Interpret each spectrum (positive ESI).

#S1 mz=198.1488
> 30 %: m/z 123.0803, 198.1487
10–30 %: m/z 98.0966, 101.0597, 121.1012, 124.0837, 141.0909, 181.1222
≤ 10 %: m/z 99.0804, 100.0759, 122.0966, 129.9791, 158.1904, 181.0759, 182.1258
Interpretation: The ion is C11H20NO2+. Elutes at 3.2 min.

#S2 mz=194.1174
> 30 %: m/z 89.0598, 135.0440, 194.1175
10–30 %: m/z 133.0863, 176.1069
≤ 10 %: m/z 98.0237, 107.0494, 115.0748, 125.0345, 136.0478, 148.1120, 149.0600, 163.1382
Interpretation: The ion is C11H16NO2+. Elutes at 3.3 min.

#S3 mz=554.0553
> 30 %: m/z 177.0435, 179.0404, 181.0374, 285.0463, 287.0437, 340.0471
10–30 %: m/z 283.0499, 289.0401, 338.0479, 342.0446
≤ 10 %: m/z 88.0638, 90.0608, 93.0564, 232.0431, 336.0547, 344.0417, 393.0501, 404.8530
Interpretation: Not annotated. Elutes at 2.4 min.

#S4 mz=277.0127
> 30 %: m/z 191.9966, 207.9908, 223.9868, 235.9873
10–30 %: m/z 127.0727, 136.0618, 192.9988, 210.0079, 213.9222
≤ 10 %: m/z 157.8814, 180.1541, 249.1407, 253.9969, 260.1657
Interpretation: Not annotated. Elutes at 2.8 min.

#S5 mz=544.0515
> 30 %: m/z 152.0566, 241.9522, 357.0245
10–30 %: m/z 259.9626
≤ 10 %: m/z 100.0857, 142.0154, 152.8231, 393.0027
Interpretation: No annotation. Elutes at 2.8 min.

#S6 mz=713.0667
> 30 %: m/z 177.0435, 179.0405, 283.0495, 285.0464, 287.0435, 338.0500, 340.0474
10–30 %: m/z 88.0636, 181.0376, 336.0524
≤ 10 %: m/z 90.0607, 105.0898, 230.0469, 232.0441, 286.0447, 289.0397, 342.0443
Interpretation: No annotation. Elutes at 2.6 min.

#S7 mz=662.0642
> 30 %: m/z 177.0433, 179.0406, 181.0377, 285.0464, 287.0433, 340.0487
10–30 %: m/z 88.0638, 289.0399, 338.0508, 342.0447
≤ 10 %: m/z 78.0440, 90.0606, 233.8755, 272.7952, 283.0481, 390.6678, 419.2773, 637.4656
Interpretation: No confident match or formula. Elutes at 2.4 min.

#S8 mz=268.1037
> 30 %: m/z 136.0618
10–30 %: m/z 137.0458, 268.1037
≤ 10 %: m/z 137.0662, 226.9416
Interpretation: [M+H]+ of C10H13N5O4: Adenosine, Nc1ncnc2c1ncn2C1OC(CO)C(O)C1O. Likely class: Purine nucleosides. Elutes at 1.7 min.
Ranked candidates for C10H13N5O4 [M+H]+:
- Adenosine, Nc1ncnc2c1ncn2C1OC(CO)C(O)C1O 0.92
- other 0.08

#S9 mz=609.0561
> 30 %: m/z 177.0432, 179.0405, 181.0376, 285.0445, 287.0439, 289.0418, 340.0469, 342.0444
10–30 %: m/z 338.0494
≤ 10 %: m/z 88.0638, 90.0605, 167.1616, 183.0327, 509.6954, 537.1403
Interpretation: No confident match or formula. Elutes at 2.3 min.

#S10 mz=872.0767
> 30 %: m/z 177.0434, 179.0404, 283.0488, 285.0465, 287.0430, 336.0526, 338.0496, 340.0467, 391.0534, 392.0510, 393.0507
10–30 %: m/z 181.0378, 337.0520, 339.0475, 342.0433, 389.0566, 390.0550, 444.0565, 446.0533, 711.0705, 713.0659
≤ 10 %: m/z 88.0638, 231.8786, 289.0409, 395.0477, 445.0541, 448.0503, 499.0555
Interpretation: No annotation. Elutes at 2.5 min.

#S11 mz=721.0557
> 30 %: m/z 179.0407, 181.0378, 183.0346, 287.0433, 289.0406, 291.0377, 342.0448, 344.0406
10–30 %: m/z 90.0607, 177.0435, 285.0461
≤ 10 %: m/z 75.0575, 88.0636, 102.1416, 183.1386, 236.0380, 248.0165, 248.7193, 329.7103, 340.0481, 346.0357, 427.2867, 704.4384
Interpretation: Unassigned. Elutes at 1.6 min.

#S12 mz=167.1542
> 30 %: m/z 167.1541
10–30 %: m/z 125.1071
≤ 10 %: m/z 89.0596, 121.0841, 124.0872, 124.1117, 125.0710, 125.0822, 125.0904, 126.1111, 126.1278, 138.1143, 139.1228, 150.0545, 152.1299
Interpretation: The ion is C10H19N2+. Elutes at 3.2 min.

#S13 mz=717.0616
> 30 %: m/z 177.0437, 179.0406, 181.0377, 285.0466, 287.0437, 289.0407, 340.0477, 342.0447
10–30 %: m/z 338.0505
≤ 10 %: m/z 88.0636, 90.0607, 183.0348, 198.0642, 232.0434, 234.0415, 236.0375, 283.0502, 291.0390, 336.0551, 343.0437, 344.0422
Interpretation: Not annotated. Elutes at 1.6 min.

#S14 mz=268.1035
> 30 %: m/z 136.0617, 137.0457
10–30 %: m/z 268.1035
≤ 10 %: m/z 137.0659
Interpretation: [M+H]+ of C10H13N5O4: Adenosine, Nc1ncnc2c1ncn2C1OC(CO)C(O)C1O. Likely class: Purine nucleosides. Elutes at 2.2 min.
Ranked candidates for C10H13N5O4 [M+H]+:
- Adenosine, Nc1ncnc2c1ncn2C1OC(CO)C(O)C1O 0.92
- other 0.08

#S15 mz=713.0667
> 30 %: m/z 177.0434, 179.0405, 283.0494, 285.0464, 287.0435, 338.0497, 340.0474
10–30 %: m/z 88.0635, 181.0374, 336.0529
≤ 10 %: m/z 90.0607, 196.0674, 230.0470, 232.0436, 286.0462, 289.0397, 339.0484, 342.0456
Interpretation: No annotation. Elutes at 2.1 min.

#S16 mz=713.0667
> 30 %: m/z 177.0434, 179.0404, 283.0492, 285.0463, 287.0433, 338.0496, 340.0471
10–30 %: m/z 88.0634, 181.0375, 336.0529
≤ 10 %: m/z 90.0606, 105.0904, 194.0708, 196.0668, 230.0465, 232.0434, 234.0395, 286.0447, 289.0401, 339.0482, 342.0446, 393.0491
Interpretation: Unassigned. Elutes at 2.3 min.

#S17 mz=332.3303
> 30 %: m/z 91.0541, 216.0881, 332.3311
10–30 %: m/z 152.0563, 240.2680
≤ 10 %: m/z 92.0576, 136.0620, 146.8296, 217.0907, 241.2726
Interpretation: [M]+ of C23H42N: Benzyl-dimethyl-tetradecylammonium, CCCCCCCCCCCCCC[N+](C)(C)Cc1ccccc1, or an isomer much like it. Likely class: Benzene and substituted derivatives. Elutes at 2.9 min.
Ranked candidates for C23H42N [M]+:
- Benzyl-dimethyl-tetradecylammonium, CCCCCCCCCCCCCC[N+](C)(C)Cc1ccccc1 0.92
- other 0.08

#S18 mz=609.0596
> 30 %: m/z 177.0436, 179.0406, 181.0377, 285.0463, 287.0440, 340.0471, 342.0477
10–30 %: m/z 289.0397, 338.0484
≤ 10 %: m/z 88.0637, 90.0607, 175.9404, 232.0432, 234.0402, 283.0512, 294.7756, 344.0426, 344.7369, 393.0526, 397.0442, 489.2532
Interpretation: Not annotated. Elutes at 2.5 min.

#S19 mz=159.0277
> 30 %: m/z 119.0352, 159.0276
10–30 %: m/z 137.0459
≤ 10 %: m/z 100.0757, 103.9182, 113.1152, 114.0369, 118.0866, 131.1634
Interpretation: The ion is C5H4N4NaO+. Another ion of the same compound would help confirm this. Elutes at 1.7 min.

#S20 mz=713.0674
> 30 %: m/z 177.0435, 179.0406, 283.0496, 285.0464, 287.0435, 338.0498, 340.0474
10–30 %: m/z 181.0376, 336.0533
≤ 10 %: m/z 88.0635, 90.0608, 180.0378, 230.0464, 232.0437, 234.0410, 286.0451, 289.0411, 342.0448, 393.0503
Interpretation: Unknown. Elutes at 1.8 min.

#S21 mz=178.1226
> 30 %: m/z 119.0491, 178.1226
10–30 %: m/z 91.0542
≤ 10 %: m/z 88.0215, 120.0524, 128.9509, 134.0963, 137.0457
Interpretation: The ion is C11H16NO+. Elutes at 3.1 min.

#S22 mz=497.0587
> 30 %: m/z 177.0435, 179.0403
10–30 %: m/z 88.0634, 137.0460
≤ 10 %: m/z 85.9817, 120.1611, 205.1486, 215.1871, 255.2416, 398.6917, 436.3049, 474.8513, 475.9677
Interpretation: Unassigned. Elutes at 2.1 min.

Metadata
Source: Homo sapiens
Mass spectrometer: Q Exactive
Study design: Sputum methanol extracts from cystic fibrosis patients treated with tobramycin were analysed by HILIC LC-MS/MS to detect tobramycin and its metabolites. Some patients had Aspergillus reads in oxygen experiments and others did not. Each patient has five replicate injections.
Sample metadata: method: HILIC positive DDA Q Exactive; extract: methanol, then water/methanol 4:1; material: sputum; treatment: tobramycin; aspergillus reads: absent; clinical group: cystic fibrosis
Data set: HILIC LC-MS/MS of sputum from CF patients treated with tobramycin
Keywords: Cystic fibrosis, HILIC, Sputum
